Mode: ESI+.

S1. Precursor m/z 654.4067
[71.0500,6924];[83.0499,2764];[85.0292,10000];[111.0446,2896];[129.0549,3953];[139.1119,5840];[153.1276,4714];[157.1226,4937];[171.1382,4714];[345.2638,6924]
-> Ion C31H60NO13+, likely [M+NH4]+ of C31H56O13; structure open. Class: Fatty Acyls. Retention 275 s.
Fragment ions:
  m/z 345.2638 C19H37O5+
  m/z 171.1382 C10H19O2+
  m/z 157.1226 C9H17O2+
  m/z 153.1276 C10H17O+
  m/z 139.1119 C9H15O+
  m/z 129.0549 C6H9O3+
  m/z 111.0446 C6H7O2+
  m/z 85.0292 C4H5O2+
  m/z 83.0499 C5H7O+
  m/z 71.0500 C4H7O+

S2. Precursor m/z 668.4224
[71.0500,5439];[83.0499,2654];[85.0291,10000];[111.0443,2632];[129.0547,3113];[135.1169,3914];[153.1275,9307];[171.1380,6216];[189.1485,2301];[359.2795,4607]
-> Ion C32H62NO13+, likely [M+NH4]+ of C32H58O13; structure open. Retention 289 s.
Chance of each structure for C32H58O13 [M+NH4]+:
  33% Rha-Rha-C10-C10, CCCCCCCC(CC(=O)O)OC(=O)CC(CCCCCCC)OC1OC(C)C(O)C(O)C1OC1OC(C)C(O)C(O)C1O
  6% CCCCCCCC(CC(=O)O)OC(=O)CC(CCCCCCC)OC1OC(C)C(O)C(OC2OC(C)C(O)C(O)C2O)C1O
  61% something else
Fragment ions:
  m/z 359.2795 C20H39O5+
  m/z 189.1485 C10H21O3+
  m/z 171.1380 C10H19O2+
  m/z 153.1275 C10H17O+
  m/z 135.1169 C10H15+
  m/z 129.0547 C6H9O3+
  m/z 111.0443 C6H7O2+
  m/z 85.0291 C4H5O2+
  m/z 83.0499 C5H7O+
  m/z 71.0500 C4H7O+

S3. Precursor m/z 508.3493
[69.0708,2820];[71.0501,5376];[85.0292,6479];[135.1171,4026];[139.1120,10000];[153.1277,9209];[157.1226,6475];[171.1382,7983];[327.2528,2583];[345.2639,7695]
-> Ion C25H50NO9+, likely [M+NH4]+ of C25H46O9; structure open. Class: Fatty Acyls. Retention 289 s.
Chance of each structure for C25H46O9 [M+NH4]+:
  13% CCCCCCCC(CC(=O)O)OC(=O)CC(CCCCCC)OC1OC(C)C(O)C(O)C1O
  5% CCCCCCCC(CC(=O)OC(CCCCCC)CC(=O)O)OC1OC(C)C(O)C(O)C1O (in silico)
  82% something else
Fragment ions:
  m/z 345.2639 C19H37O5+ loss of C6H13NO4
  m/z 327.2528 C19H35O4+ loss of C6H15NO5
  m/z 171.1382 C10H19O2+
  m/z 157.1226 C9H17O2+
  m/z 153.1277 C10H17O+
  m/z 139.1120 C9H15O+
  m/z 135.1171 C10H15+
  m/z 85.0292 C4H5O2+
  m/z 71.0501 C4H7O+
  m/z 69.0708 C5H9+

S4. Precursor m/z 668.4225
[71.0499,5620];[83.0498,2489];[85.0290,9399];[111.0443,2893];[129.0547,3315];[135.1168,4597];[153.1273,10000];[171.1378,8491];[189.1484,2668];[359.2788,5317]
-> Ion C32H62NO13+, likely [M+NH4]+ of C32H58O13; structure open. Retention 291 s.
Chance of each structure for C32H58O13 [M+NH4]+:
  33% Rha-Rha-C10-C10, CCCCCCCC(CC(=O)O)OC(=O)CC(CCCCCCC)OC1OC(C)C(O)C(O)C1OC1OC(C)C(O)C(O)C1O
  6% CCCCCCCC(CC(=O)O)OC(=O)CC(CCCCCCC)OC1OC(C)C(O)C(OC2OC(C)C(O)C(O)C2O)C1O
  61% something else
Fragment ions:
  m/z 359.2788 C20H39O5+
  m/z 189.1484 C10H21O3+
  m/z 171.1378 C10H19O2+
  m/z 153.1273 C10H17O+
  m/z 135.1168 C10H15+
  m/z 129.0547 C6H9O3+
  m/z 111.0443 C6H7O2+
  m/z 85.0290 C4H5O2+
  m/z 83.0498 C5H7O+
  m/z 71.0499 C4H7O+

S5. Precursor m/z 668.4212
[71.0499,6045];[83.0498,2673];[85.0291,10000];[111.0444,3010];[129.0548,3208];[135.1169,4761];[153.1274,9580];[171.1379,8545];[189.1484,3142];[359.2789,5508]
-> Ion C32H62NO13+, likely [M+NH4]+ of C32H58O13; structure open. Retention 293 s.
Chance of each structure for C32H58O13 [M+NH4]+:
  33% Rha-Rha-C10-C10, CCCCCCCC(CC(=O)O)OC(=O)CC(CCCCCCC)OC1OC(C)C(O)C(O)C1OC1OC(C)C(O)C(O)C1O
  6% CCCCCCCC(CC(=O)O)OC(=O)CC(CCCCCCC)OC1OC(C)C(O)C(OC2OC(C)C(O)C(O)C2O)C1O
  61% something else
Fragment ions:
  m/z 359.2789 C20H39O5+
  m/z 189.1484 C10H21O3+
  m/z 171.1379 C10H19O2+
  m/z 153.1274 C10H17O+
  m/z 135.1169 C10H15+
  m/z 129.0548 C6H9O3+
  m/z 111.0444 C6H7O2+
  m/z 85.0291 C4H5O2+
  m/z 83.0498 C5H7O+
  m/z 71.0499 C4H7O+

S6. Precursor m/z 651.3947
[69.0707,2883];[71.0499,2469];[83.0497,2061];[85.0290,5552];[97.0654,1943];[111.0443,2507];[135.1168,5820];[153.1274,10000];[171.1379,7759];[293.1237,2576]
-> Ion C32H59O13+, likely [M+H]+ of C32H58O13; structure open. Retention 294 s.
Chance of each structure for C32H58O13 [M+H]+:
  20% Rha-Rha-C10-C10, CCCCCCCC(CC(=O)O)OC(=O)CC(CCCCCCC)OC1OC(C)C(O)C(O)C1OC1OC(C)C(O)C(O)C1O
  5% CCCCCCCC(CC(=O)O)OC(=O)CC(CCCCCCC)OC1OC(C)C(O)C(OC2OC(C)C(O)C(O)C2O)C1O
  75% something else
Fragment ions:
  m/z 293.1237 C12H21O8+
  m/z 171.1379 C10H19O2+
  m/z 153.1274 C10H17O+
  m/z 135.1168 C10H15+
  m/z 111.0443 C6H7O2+
  m/z 97.0654 C6H9O+
  m/z 85.0290 C4H5O2+
  m/z 83.0497 C5H7O+
  m/z 71.0499 C4H7O+
  m/z 69.0707 C5H9+

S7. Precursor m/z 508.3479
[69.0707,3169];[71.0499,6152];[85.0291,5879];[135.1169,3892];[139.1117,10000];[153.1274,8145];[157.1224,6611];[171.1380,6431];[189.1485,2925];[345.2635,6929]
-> Ion C25H50NO9+, likely [M+NH4]+ of C25H46O9; structure open. Class: Fatty Acyls. Retention 294 s.
Chance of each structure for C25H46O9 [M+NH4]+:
  13% CCCCCCCC(CC(=O)O)OC(=O)CC(CCCCCC)OC1OC(C)C(O)C(O)C1O
  5% CCCCCCCC(CC(=O)OC(CCCCCC)CC(=O)O)OC1OC(C)C(O)C(O)C1O (in silico)
  82% something else
Fragment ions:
  m/z 345.2635 C19H37O5+ loss of C6H13NO4
  m/z 189.1485 C10H21O3+
  m/z 171.1380 C10H19O2+
  m/z 157.1224 C9H17O2+
  m/z 153.1274 C10H17O+
  m/z 139.1117 C9H15O+
  m/z 135.1169 C10H15+
  m/z 85.0291 C4H5O2+
  m/z 71.0499 C4H7O+
  m/z 69.0707 C5H9+

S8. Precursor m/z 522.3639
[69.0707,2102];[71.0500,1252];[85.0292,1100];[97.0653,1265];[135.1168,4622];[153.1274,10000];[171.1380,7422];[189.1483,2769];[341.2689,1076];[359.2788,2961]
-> [M+NH4]+ of C26H48O9: Rha-C10-C10, CCCCCCCC(CC(=O)O)OC(=O)CC(CCCCCCC)OC1OC(C)C(O)C(O)C1O, or an isomer much like it. Class: Fatty Acyls. Retention 294 s.
Chance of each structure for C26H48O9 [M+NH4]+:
  48% Rha-C10-C10, CCCCCCCC(CC(=O)O)OC(=O)CC(CCCCCCC)OC1OC(C)C(O)C(O)C1O
  7% CCCCCCCCCCCC(CC(=O)OC(CCC)CC(=O)O)OC1OC(C)C(O)C(O)C1O
  45% something else
Fragment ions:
  m/z 341.2689 C20H37O4+ loss of C6H15NO5
  m/z 189.1483 C10H21O3+
  m/z 171.1380 C10H19O2+
  m/z 153.1274 C10H17O+
  m/z 135.1168 C10H15+
  m/z 97.0653 C6H9O+
  m/z 85.0292 C4H5O2+
  m/z 71.0500 C4H7O+
  m/z 69.0707 C5H9+

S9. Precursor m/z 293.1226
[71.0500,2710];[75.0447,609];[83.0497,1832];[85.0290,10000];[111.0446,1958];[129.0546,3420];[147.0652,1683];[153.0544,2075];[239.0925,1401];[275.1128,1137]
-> The ion is C12H21O8+. Retention 296 s.
Fragment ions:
  m/z 275.1128 C12H19O7+ loss of H2O
  m/z 239.0925 C12H15O5+ loss of 3 H2O
  m/z 153.0544 C8H9O3+ loss of C4H12O5
  m/z 147.0652 C6H11O4+ loss of C6H10O4
  m/z 129.0546 C6H9O3+ loss of C6H12O5
  m/z 111.0446 C6H7O2+ loss of C6H14O6
  m/z 85.0290 C4H5O2+
  m/z 83.0497 C5H7O+
  m/z 75.0447 C3H7O2+
  m/z 71.0500 C4H7O+

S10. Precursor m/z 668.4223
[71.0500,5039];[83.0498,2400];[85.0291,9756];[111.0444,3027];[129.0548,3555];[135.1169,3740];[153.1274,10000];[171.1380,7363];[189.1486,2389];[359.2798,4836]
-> Ion C32H62NO13+, likely [M+NH4]+ of C32H58O13; structure open. Retention 298 s.
Chance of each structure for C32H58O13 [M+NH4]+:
  33% Rha-Rha-C10-C10, CCCCCCCC(CC(=O)O)OC(=O)CC(CCCCCCC)OC1OC(C)C(O)C(O)C1OC1OC(C)C(O)C(O)C1O
  6% CCCCCCCC(CC(=O)O)OC(=O)CC(CCCCCCC)OC1OC(C)C(O)C(OC2OC(C)C(O)C(O)C2O)C1O
  61% something else
Fragment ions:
  m/z 359.2798 C20H39O5+
  m/z 189.1486 C10H21O3+
  m/z 171.1380 C10H19O2+
  m/z 153.1274 C10H17O+
  m/z 135.1169 C10H15+
  m/z 129.0548 C6H9O3+
  m/z 111.0444 C6H7O2+
  m/z 85.0291 C4H5O2+
  m/z 83.0498 C5H7O+
  m/z 71.0500 C4H7O+

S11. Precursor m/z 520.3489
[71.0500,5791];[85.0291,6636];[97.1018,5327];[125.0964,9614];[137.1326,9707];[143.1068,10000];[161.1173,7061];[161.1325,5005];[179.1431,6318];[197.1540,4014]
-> Ion C26H50NO9+, likely [M+NH4]+ of C26H46O9; structure open. Retention 299 s.
Fragment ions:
  m/z 197.1540 C12H21O2+
  m/z 179.1431 C12H19O+
  m/z 161.1325 C12H17+
  m/z 161.1173 C8H17O3+
  m/z 143.1068 C8H15O2+
  m/z 137.1326 C10H17+
  m/z 125.0964 C8H13O+
  m/z 97.1018 C7H13+
  m/z 85.0291 C4H5O2+
  m/z 71.0500 C4H7O+

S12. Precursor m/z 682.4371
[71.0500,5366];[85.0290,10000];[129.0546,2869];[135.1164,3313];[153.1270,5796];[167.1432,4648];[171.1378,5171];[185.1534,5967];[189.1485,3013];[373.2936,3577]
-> Ion C33H64NO13+, likely [M+NH4]+ of C33H60O13; structure open. Retention 301 s.
Fragment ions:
  m/z 189.1485 C10H21O3+
  m/z 185.1534 C11H21O2+
  m/z 171.1378 C10H19O2+
  m/z 167.1432 C11H19O+
  m/z 153.1270 C10H17O+
  m/z 135.1164 C10H15+
  m/z 129.0546 C6H9O3+
  m/z 85.0290 C4H5O2+
  m/z 71.0500 C4H7O+

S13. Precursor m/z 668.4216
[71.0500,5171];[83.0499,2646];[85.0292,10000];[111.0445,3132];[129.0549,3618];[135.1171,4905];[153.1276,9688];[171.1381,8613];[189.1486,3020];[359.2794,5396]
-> Ion C32H62NO13+, likely [M+NH4]+ of C32H58O13; structure open. Retention 301 s.
Chance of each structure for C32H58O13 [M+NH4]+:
  33% Rha-Rha-C10-C10, CCCCCCCC(CC(=O)O)OC(=O)CC(CCCCCCC)OC1OC(C)C(O)C(O)C1OC1OC(C)C(O)C(O)C1O
  6% CCCCCCCC(CC(=O)O)OC(=O)CC(CCCCCCC)OC1OC(C)C(O)C(OC2OC(C)C(O)C(O)C2O)C1O
  61% something else
Fragment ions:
  m/z 359.2794 C20H39O5+
  m/z 189.1486 C10H21O3+
  m/z 171.1381 C10H19O2+
  m/z 153.1276 C10H17O+
  m/z 135.1171 C10H15+
  m/z 129.0549 C6H9O3+
  m/z 111.0445 C6H7O2+
  m/z 85.0292 C4H5O2+
  m/z 83.0499 C5H7O+
  m/z 71.0500 C4H7O+

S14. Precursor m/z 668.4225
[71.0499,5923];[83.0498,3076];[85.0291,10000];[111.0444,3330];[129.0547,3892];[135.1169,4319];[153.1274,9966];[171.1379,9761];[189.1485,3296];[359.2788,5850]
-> Ion C32H62NO13+, likely [M+NH4]+ of C32H58O13; structure open. Retention 303 s.
Chance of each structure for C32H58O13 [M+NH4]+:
  33% Rha-Rha-C10-C10, CCCCCCCC(CC(=O)O)OC(=O)CC(CCCCCCC)OC1OC(C)C(O)C(O)C1OC1OC(C)C(O)C(O)C1O
  6% CCCCCCCC(CC(=O)O)OC(=O)CC(CCCCCCC)OC1OC(C)C(O)C(OC2OC(C)C(O)C(O)C2O)C1O
  61% something else
Fragment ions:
  m/z 359.2788 C20H39O5+
  m/z 189.1485 C10H21O3+
  m/z 171.1379 C10H19O2+
  m/z 153.1274 C10H17O+
  m/z 135.1169 C10H15+
  m/z 129.0547 C6H9O3+
  m/z 111.0444 C6H7O2+
  m/z 85.0291 C4H5O2+
  m/z 83.0498 C5H7O+
  m/z 71.0499 C4H7O+

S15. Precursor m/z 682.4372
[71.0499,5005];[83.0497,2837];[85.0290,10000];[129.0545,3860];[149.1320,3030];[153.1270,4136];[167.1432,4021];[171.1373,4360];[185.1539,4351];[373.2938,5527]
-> Ion C33H64NO13+, likely [M+NH4]+ of C33H60O13; structure open. Retention 304 s.
Fragment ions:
  m/z 185.1539 C11H21O2+
  m/z 167.1432 C11H19O+
  m/z 153.1270 C10H17O+
  m/z 149.1320 C11H17+
  m/z 129.0545 C6H9O3+
  m/z 85.0290 C4H5O2+
  m/z 83.0497 C5H7O+
  m/z 71.0499 C4H7O+

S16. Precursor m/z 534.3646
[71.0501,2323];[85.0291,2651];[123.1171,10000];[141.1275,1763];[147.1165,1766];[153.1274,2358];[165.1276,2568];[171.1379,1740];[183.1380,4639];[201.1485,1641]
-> Ion C27H52NO9+, likely [M+NH4]+ of C27H48O9; structure open. Class: Fatty Acyls. Retention 305 s.
Fragment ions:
  m/z 201.1485 C11H21O3+
  m/z 183.1380 C11H19O2+
  m/z 171.1379 C10H19O2+
  m/z 165.1276 C11H17O+
  m/z 153.1274 C10H17O+
  m/z 147.1165 C11H15+
  m/z 141.1275 C9H17O+
  m/z 123.1171 C9H15+
  m/z 85.0291 C4H5O2+
  m/z 71.0501 C4H7O+

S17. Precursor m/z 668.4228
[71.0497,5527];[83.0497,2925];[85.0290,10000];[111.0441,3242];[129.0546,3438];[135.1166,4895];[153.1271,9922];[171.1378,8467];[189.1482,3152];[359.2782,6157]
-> Ion C32H62NO13+, likely [M+NH4]+ of C32H58O13; structure open. Retention 306 s.
Chance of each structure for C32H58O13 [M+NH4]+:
  33% Rha-Rha-C10-C10, CCCCCCCC(CC(=O)O)OC(=O)CC(CCCCCCC)OC1OC(C)C(O)C(O)C1OC1OC(C)C(O)C(O)C1O
  6% CCCCCCCC(CC(=O)O)OC(=O)CC(CCCCCCC)OC1OC(C)C(O)C(OC2OC(C)C(O)C(O)C2O)C1O
  61% something else
Fragment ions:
  m/z 189.1482 C10H21O3+
  m/z 171.1378 C10H19O2+
  m/z 153.1271 C10H17O+
  m/z 135.1166 C10H15+
  m/z 129.0546 C6H9O3+
  m/z 111.0441 C6H7O2+
  m/z 85.0290 C4H5O2+
  m/z 83.0497 C5H7O+
  m/z 71.0497 C4H7O+

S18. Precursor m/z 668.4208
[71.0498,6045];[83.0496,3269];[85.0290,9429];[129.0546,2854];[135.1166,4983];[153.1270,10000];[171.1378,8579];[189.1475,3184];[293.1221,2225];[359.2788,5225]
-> Ion C32H62NO13+, likely [M+NH4]+ of C32H58O13; structure open. Retention 309 s.
Chance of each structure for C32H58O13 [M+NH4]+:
  33% Rha-Rha-C10-C10, CCCCCCCC(CC(=O)O)OC(=O)CC(CCCCCCC)OC1OC(C)C(O)C(O)C1OC1OC(C)C(O)C(O)C1O
  6% CCCCCCCC(CC(=O)O)OC(=O)CC(CCCCCCC)OC1OC(C)C(O)C(OC2OC(C)C(O)C(O)C2O)C1O
  61% something else
Fragment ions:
  m/z 171.1378 C10H19O2+
  m/z 153.1270 C10H17O+
  m/z 135.1166 C10H15+
  m/z 129.0546 C6H9O3+
  m/z 85.0290 C4H5O2+
  m/z 83.0496 C5H7O+
  m/z 71.0498 C4H7O+

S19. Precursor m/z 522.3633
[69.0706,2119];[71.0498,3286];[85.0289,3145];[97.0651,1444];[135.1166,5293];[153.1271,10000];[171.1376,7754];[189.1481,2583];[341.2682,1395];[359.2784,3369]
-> [M+NH4]+ of C26H48O9: Rha-C10-C10, CCCCCCCC(CC(=O)O)OC(=O)CC(CCCCCCC)OC1OC(C)C(O)C(O)C1O, or an isomer much like it. Class: Fatty Acyls. Retention 309 s.
Chance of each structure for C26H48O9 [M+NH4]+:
  48% Rha-C10-C10, CCCCCCCC(CC(=O)O)OC(=O)CC(CCCCCCC)OC1OC(C)C(O)C(O)C1O
  7% CCCCCCCCCCCC(CC(=O)OC(CCC)CC(=O)O)OC1OC(C)C(O)C(O)C1O
  45% something else
Fragment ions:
  m/z 189.1481 C10H21O3+
  m/z 171.1376 C10H19O2+
  m/z 153.1271 C10H17O+
  m/z 135.1166 C10H15+
  m/z 97.0651 C6H9O+
  m/z 85.0289 C4H5O2+
  m/z 71.0498 C4H7O+
  m/z 69.0706 C5H9+

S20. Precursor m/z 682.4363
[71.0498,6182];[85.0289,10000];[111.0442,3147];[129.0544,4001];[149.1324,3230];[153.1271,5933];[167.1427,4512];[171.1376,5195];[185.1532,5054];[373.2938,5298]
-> Ion C33H64NO13+, likely [M+NH4]+ of C33H60O13; structure open. Retention 309 s.
Fragment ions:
  m/z 185.1532 C11H21O2+
  m/z 171.1376 C10H19O2+
  m/z 167.1427 C11H19O+
  m/z 153.1271 C10H17O+
  m/z 149.1324 C11H17+
  m/z 129.0544 C6H9O3+
  m/z 111.0442 C6H7O2+
  m/z 85.0289 C4H5O2+
  m/z 71.0498 C4H7O+

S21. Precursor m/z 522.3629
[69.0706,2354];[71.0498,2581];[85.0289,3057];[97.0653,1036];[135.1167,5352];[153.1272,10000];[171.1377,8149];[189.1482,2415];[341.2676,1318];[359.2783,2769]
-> [M+NH4]+ of C26H48O9: Rha-C10-C10, CCCCCCCC(CC(=O)O)OC(=O)CC(CCCCCCC)OC1OC(C)C(O)C(O)C1O, or an isomer much like it. Class: Fatty Acyls. Retention 312 s.
Chance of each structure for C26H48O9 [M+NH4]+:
  48% Rha-C10-C10, CCCCCCCC(CC(=O)O)OC(=O)CC(CCCCCCC)OC1OC(C)C(O)C(O)C1O
  7% CCCCCCCCCCCC(CC(=O)OC(CCC)CC(=O)O)OC1OC(C)C(O)C(O)C1O
  45% something else
Fragment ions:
  m/z 189.1482 C10H21O3+
  m/z 171.1377 C10H19O2+
  m/z 153.1272 C10H17O+
  m/z 135.1167 C10H15+
  m/z 97.0653 C6H9O+
  m/z 85.0289 C4H5O2+
  m/z 71.0498 C4H7O+
  m/z 69.0706 C5H9+

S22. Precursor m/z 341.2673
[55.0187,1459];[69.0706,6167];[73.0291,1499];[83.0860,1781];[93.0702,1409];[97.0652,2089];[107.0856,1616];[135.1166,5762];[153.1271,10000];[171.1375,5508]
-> The ion is C20H37O4+. Retention 312 s.
Fragment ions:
  m/z 171.1375 C10H19O2+ loss of C10H18O2
  m/z 153.1271 C10H17O+ loss of C10H20O3
  m/z 135.1166 C10H15+
  m/z 107.0856 C8H11+
  m/z 97.0652 C6H9O+
  m/z 93.0702 C7H9+
  m/z 83.0860 C6H11+
  m/z 73.0291 C3H5O2+
  m/z 69.0706 C5H9+
  m/z 55.0187 C3H3O+

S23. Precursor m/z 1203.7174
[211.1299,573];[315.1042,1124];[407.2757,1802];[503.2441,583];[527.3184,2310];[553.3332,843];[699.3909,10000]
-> Unassigned. Retention 314 s.

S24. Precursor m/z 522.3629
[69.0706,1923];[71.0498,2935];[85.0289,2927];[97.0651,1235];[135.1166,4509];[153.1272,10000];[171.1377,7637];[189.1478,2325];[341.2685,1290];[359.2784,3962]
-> [M+NH4]+ of C26H48O9: Rha-C10-C10, CCCCCCCC(CC(=O)O)OC(=O)CC(CCCCCCC)OC1OC(C)C(O)C(O)C1O, or an isomer much like it. Class: Fatty Acyls. Retention 314 s.
Chance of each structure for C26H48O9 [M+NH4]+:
  48% Rha-C10-C10, CCCCCCCC(CC(=O)O)OC(=O)CC(CCCCCCC)OC1OC(C)C(O)C(O)C1O
  7% CCCCCCCCCCCC(CC(=O)OC(CCC)CC(=O)O)OC1OC(C)C(O)C(O)C1O
  45% something else
Fragment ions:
  m/z 341.2685 C20H37O4+ loss of C6H15NO5
  m/z 171.1377 C10H19O2+
  m/z 153.1272 C10H17O+
  m/z 135.1166 C10H15+
  m/z 97.0651 C6H9O+
  m/z 85.0289 C4H5O2+
  m/z 71.0498 C4H7O+
  m/z 69.0706 C5H9+

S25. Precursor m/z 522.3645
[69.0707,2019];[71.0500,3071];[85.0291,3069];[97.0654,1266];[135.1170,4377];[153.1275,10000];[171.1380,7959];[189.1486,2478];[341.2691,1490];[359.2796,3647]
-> [M+NH4]+ of C26H48O9: Rha-C10-C10, CCCCCCCC(CC(=O)O)OC(=O)CC(CCCCCCC)OC1OC(C)C(O)C(O)C1O, or an isomer much like it. Class: Fatty Acyls. Retention 317 s.
Chance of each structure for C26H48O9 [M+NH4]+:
  48% Rha-C10-C10, CCCCCCCC(CC(=O)O)OC(=O)CC(CCCCCCC)OC1OC(C)C(O)C(O)C1O
  7% CCCCCCCCCCCC(CC(=O)OC(CCC)CC(=O)O)OC1OC(C)C(O)C(O)C1O
  45% something else
Fragment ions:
  m/z 359.2796 C20H39O5+ loss of C6H13NO4
  m/z 341.2691 C20H37O4+ loss of C6H15NO5
  m/z 189.1486 C10H21O3+
  m/z 171.1380 C10H19O2+
  m/z 153.1275 C10H17O+
  m/z 135.1170 C10H15+
  m/z 97.0654 C6H9O+
  m/z 85.0291 C4H5O2+
  m/z 71.0500 C4H7O+
  m/z 69.0707 C5H9+

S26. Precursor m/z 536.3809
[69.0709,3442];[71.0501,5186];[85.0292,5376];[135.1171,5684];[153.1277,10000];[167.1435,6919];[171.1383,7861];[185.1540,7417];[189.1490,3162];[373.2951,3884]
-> Ion C27H54NO9+, likely [M+NH4]+ of C27H50O9; structure open. Class: Fatty Acyls. Retention 319 s.
Chance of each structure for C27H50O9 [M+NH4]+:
  7% CCCCCCCCC(CC(=O)OC(CCCCCCC)CC(=O)O)OC1OC(C)C(O)C(O)C1O
  3% CCCCCCCCC(CC(=O)O)OC(=O)CC(CCCCCCC)OC1OC(C)C(O)C(O)C1O (in silico)
  90% something else
Fragment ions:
  m/z 373.2951 C21H41O5+ loss of C6H13NO4
  m/z 189.1490 C10H21O3+
  m/z 185.1540 C11H21O2+
  m/z 171.1383 C10H19O2+
  m/z 167.1435 C11H19O+
  m/z 153.1277 C10H17O+
  m/z 135.1171 C10H15+
  m/z 85.0292 C4H5O2+
  m/z 71.0501 C4H7O+
  m/z 69.0709 C5H9+

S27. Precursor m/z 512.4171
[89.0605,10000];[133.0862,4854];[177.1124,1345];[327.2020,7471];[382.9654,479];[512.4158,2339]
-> Ion C26H58NO8+, likely [M+NH4]+ of C26H54O8; structure open. Class: Organooxygen compounds. Retention 320 s.
Chance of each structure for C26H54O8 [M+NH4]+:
  30% Dodecylheptaglycol, CCCCCCCCCCCCOCCOCCOCCOCCOCCOCCOCCO
  5% CCCCCCCCCCC(C)OCCOCCOCCOCCOCCOCCOCCO (in silico)
  65% something else
Fragment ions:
  m/z 512.4158 C26H58NO8+ precursor
  m/z 327.2020 C14H31O8+ loss of C12H27N
  m/z 177.1124 C8H17O4+
  m/z 133.0862 C6H13O3+
  m/z 89.0605 C4H9O2+

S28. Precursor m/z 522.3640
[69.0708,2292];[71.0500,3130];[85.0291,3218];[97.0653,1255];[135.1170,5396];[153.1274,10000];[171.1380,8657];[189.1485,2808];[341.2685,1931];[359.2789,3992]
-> [M+NH4]+ of C26H48O9: Rha-C10-C10, CCCCCCCC(CC(=O)O)OC(=O)CC(CCCCCCC)OC1OC(C)C(O)C(O)C1O, or an isomer much like it. Class: Fatty Acyls. Retention 321 s.
Chance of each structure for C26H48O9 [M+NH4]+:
  48% Rha-C10-C10, CCCCCCCC(CC(=O)O)OC(=O)CC(CCCCCCC)OC1OC(C)C(O)C(O)C1O
  7% CCCCCCCCCCCC(CC(=O)OC(CCC)CC(=O)O)OC1OC(C)C(O)C(O)C1O
  45% something else
Fragment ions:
  m/z 359.2789 C20H39O5+ loss of C6H13NO4
  m/z 341.2685 C20H37O4+ loss of C6H15NO5
  m/z 189.1485 C10H21O3+
  m/z 171.1380 C10H19O2+
  m/z 153.1274 C10H17O+
  m/z 135.1170 C10H15+
  m/z 97.0653 C6H9O+
  m/z 85.0291 C4H5O2+
  m/z 71.0500 C4H7O+
  m/z 69.0708 C5H9+

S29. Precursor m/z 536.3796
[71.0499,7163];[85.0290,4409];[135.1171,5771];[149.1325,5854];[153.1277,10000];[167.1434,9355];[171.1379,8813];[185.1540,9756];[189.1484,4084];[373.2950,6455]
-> Ion C27H54NO9+, likely [M+NH4]+ of C27H50O9; structure open. Class: Fatty Acyls. Retention 322 s.
Chance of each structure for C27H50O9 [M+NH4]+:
  7% CCCCCCCCC(CC(=O)OC(CCCCCCC)CC(=O)O)OC1OC(C)C(O)C(O)C1O
  3% CCCCCCCCC(CC(=O)O)OC(=O)CC(CCCCCCC)OC1OC(C)C(O)C(O)C1O (in silico)
  90% something else
Fragment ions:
  m/z 373.2950 C21H41O5+ loss of C6H13NO4
  m/z 189.1484 C10H21O3+
  m/z 185.1540 C11H21O2+
  m/z 171.1379 C10H19O2+
  m/z 167.1434 C11H19O+
  m/z 153.1277 C10H17O+
  m/z 149.1325 C11H17+
  m/z 135.1171 C10H15+
  m/z 85.0290 C4H5O2+
  m/z 71.0499 C4H7O+

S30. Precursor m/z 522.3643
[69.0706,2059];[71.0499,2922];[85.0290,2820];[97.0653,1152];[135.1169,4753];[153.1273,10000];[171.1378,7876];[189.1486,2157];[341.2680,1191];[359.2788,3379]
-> [M+NH4]+ of C26H48O9: Rha-C10-C10, CCCCCCCC(CC(=O)O)OC(=O)CC(CCCCCCC)OC1OC(C)C(O)C(O)C1O, or an isomer much like it. Class: Fatty Acyls. Retention 324 s.
Chance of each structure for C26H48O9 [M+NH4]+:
  48% Rha-C10-C10, CCCCCCCC(CC(=O)O)OC(=O)CC(CCCCCCC)OC1OC(C)C(O)C(O)C1O
  7% CCCCCCCCCCCC(CC(=O)OC(CCC)CC(=O)O)OC1OC(C)C(O)C(O)C1O
  45% something else
Fragment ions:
  m/z 359.2788 C20H39O5+ loss of C6H13NO4
  m/z 189.1486 C10H21O3+
  m/z 171.1378 C10H19O2+
  m/z 153.1273 C10H17O+
  m/z 135.1169 C10H15+
  m/z 97.0653 C6H9O+
  m/z 85.0290 C4H5O2+
  m/z 71.0499 C4H7O+
  m/z 69.0706 C5H9+

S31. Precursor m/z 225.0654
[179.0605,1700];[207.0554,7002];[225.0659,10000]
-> [M+H]+ of C13H8N2O2: phenazine-1-carboxylic acid, O=C(O)c1cccc2nc3ccccc3nc12, or an isomer much like it. Class: Diazanaphthalenes. Retention 327 s.
Chance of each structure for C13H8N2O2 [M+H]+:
  46% phenazine-1-carboxylic acid, O=C(O)c1cccc2nc3ccccc3nc12
  54% something else
Fragment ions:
  m/z 225.0659 C13H9N2O2+ precursor
  m/z 207.0554 C13H7N2O+ loss of H2O
  m/z 179.0605 C12H7N2+ loss of CH2O2

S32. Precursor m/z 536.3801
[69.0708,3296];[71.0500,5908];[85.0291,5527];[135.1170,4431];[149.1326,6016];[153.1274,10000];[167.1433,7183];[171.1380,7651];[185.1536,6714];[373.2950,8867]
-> Ion C27H54NO9+, likely [M+NH4]+ of C27H50O9; structure open. Class: Fatty Acyls. Retention 327 s.
Chance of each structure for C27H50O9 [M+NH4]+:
  7% CCCCCCCCC(CC(=O)OC(CCCCCCC)CC(=O)O)OC1OC(C)C(O)C(O)C1O
  3% CCCCCCCCC(CC(=O)O)OC(=O)CC(CCCCCCC)OC1OC(C)C(O)C(O)C1O (in silico)
  90% something else
Fragment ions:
  m/z 373.2950 C21H41O5+ loss of C6H13NO4
  m/z 185.1536 C11H21O2+
  m/z 171.1380 C10H19O2+
  m/z 167.1433 C11H19O+
  m/z 153.1274 C10H17O+
  m/z 149.1326 C11H17+
  m/z 135.1170 C10H15+
  m/z 85.0291 C4H5O2+
  m/z 71.0500 C4H7O+
  m/z 69.0708 C5H9+

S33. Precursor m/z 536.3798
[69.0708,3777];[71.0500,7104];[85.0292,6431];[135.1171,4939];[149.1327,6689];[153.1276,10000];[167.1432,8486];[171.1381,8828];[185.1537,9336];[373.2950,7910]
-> Ion C27H54NO9+, likely [M+NH4]+ of C27H50O9; structure open. Class: Fatty Acyls. Retention 329 s.
Chance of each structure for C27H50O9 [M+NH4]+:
  7% CCCCCCCCC(CC(=O)OC(CCCCCCC)CC(=O)O)OC1OC(C)C(O)C(O)C1O
  3% CCCCCCCCC(CC(=O)O)OC(=O)CC(CCCCCCC)OC1OC(C)C(O)C(O)C1O (in silico)
  90% something else
Fragment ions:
  m/z 373.2950 C21H41O5+ loss of C6H13NO4
  m/z 185.1537 C11H21O2+
  m/z 171.1381 C10H19O2+
  m/z 167.1432 C11H19O+
  m/z 153.1276 C10H17O+
  m/z 149.1327 C11H17+
  m/z 135.1171 C10H15+
  m/z 85.0292 C4H5O2+
  m/z 71.0500 C4H7O+
  m/z 69.0708 C5H9+

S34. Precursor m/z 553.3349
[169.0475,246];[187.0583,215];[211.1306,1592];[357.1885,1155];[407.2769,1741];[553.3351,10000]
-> Ion C28H50NaO9+, likely [M+Na]+ of C28H50O9; structure open. Class: Fatty Acyls. Retention 331 s.
Chance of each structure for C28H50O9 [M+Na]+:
  12% CCCCCCC=CCC(CC(=O)OC(CCCCCCC)CC(=O)O)OC1OC(C)C(O)C(O)C1O
  11% CCCCCCCC=CC(CC(=O)O)OC(=O)CC(CCCCCCC)OC1OC(C)C(O)C(O)C1O (in silico)
  77% something else
Fragment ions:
  m/z 553.3351 C28H50NaO9+ precursor
  m/z 407.2769 C22H40NaO5+ loss of C6H10O4
  m/z 357.1885 C16H30NaO7+ loss of C12H20O2
  m/z 211.1306 C10H20NaO3+
  m/z 187.0583 C6H12NaO5+
  m/z 169.0475 C6H10NaO4+

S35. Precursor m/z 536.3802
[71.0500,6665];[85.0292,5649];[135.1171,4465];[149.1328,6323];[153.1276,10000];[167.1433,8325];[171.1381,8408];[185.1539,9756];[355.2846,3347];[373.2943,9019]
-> Ion C27H54NO9+, likely [M+NH4]+ of C27H50O9; structure open. Class: Fatty Acyls. Retention 332 s.
Chance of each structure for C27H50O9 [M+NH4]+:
  7% CCCCCCCCC(CC(=O)OC(CCCCCCC)CC(=O)O)OC1OC(C)C(O)C(O)C1O
  3% CCCCCCCCC(CC(=O)O)OC(=O)CC(CCCCCCC)OC1OC(C)C(O)C(O)C1O (in silico)
  90% something else
Fragment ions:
  m/z 355.2846 C21H39O4+ loss of C6H15NO5
  m/z 185.1539 C11H21O2+
  m/z 171.1381 C10H19O2+
  m/z 167.1433 C11H19O+
  m/z 153.1276 C10H17O+
  m/z 149.1328 C11H17+
  m/z 135.1171 C10H15+
  m/z 85.0292 C4H5O2+
  m/z 71.0500 C4H7O+

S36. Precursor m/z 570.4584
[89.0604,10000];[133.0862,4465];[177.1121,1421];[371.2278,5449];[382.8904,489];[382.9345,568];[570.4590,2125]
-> Ion C29H64NO9+, likely [M+NH4]+ of C29H60O9; structure open. Class: Organooxygen compounds. Retention 338 s.
Chance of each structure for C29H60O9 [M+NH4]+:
  26% CCCCCCCCCCCC(C)OCCOCCOCCOCCOCCOCCOCCOCCO
  14% CCCCCCCCCCCCCOCCOCCOCCOCCOCCOCCOCCOCCO
  4% CCCCCCCCCCC(CC)OCCOCCOCCOCCOCCOCCOCCOCCO (in silico)
  3% CCCCCCC(CCCCCC)OCCOCCOCCOCCOCCOCCOCCOCCO (in silico)
  53% something else
Fragment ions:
  m/z 570.4590 C29H64NO9+ precursor
  m/z 371.2278 C16H35O9+ loss of C13H29N
  m/z 177.1121 C8H17O4+
  m/z 133.0862 C6H13O3+
  m/z 89.0604 C4H9O2+

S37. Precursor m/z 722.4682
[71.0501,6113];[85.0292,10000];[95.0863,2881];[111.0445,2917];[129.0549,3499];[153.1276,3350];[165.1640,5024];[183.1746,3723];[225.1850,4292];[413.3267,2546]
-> Ion C36H68NO13+, likely [M+NH4]+ of C36H64O13; structure open. Retention 339 s.
Fragment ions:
  m/z 413.3267 C24H45O5+
  m/z 225.1850 C14H25O2+
  m/z 183.1746 C12H23O+
  m/z 165.1640 C12H21+
  m/z 153.1276 C10H17O+
  m/z 129.0549 C6H9O3+
  m/z 111.0445 C6H7O2+
  m/z 95.0863 C7H11+
  m/z 85.0292 C4H5O2+
  m/z 71.0501 C4H7O+

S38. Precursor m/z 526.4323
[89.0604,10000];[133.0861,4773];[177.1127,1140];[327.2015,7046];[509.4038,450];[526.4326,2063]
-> Ion C27H60NO8+, likely [M+NH4]+ of C27H56O8; structure open. Class: Organooxygen compounds. Retention 339 s.
Chance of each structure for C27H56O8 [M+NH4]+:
  19% CCCCCCCCCCCCCOCCOCCOCCOCCOCCOCCOCCO
  10% CCCCCCCCCCCC(C)OCCOCCOCCOCCOCCOCCOCCO (in silico)
  71% something else
Fragment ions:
  m/z 526.4326 C27H60NO8+ precursor
  m/z 327.2015 C14H31O8+ loss of C13H29N

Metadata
Species: Pseudomonas aeruginosa
Acquired on: Q Exactive Focus
Preparation in this study: UHPLC-HRMS on a Q Exactive Focus in positive ionisation mode.
This injection: method: UHPLC-HRMS Q Exactive Focus positive mode; genotype: M1 mutant; strain: PA14
Study: PA M1 PA14 dataset workshop material
Tags: workshop, pseudomonas aeruginosa
